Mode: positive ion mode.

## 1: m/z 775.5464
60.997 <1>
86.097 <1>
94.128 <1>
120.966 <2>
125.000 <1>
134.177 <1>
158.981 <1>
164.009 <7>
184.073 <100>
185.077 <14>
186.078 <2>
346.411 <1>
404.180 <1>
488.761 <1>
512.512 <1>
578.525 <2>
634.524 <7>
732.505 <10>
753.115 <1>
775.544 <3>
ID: No annotation.

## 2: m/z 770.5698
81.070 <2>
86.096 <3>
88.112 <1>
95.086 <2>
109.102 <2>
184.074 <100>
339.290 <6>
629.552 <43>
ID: Composition C43H81NO8P+; not identified further.
Peak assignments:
- m/z 629.552 C41H73O4+
- m/z 339.290 C21H39O3+
- m/z 184.074 C5H15NO4P+

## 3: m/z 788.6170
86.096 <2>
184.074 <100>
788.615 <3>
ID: [M+H]+ of PC 36:1, C44H86NO8P.
Peak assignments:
- m/z 788.615 C44H87NO8P+ (precursor)
- m/z 184.074 C5H15NO4P+

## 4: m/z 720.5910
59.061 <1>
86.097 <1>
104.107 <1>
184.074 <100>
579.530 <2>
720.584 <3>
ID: Level 3: PC O-32:0 | C40H82NO7P | [M+H]+. Only the total of carbons and double bonds is known.
Peak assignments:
- m/z 720.584 C40H83NO7P+ (precursor)
- m/z 184.074 C5H15NO4P+

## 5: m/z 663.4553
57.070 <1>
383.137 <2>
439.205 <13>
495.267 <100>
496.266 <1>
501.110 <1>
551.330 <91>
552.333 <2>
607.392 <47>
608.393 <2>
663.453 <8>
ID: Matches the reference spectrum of Tris(2,4-di-tert-butylphenyl)phosphate. Formula C42H63O4P, ion [M+H]+, structure c1cc(OP(=O)(Oc2ccc(C(C)(C)C)cc2C(C)(C)C)Oc2ccc(C(C)(C)C)cc2C(C)(C)C)c(C(C)(C)C)cc1C(C)(C)C. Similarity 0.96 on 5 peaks.
Peak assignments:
- m/z 663.453 C42H64O4P+ (precursor)
- m/z 607.392 C38H56O4P+
- m/z 551.330 C34H48O4P+
- m/z 495.267 C30H40O4P+
- m/z 439.205 C26H32O4P+

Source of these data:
Organism or sample type: Homo sapiens
Acquired on: Thermo Q Exactive Orbitrap
Preparation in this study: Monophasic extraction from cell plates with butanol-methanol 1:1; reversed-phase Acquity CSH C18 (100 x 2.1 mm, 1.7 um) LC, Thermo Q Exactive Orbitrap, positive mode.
Strain: 22Rv1
Material: prostate cancer cells
Extract: butanol-methanol 1:1
Genotype: THEM6 knockout 1 (CRISPR)
Sample: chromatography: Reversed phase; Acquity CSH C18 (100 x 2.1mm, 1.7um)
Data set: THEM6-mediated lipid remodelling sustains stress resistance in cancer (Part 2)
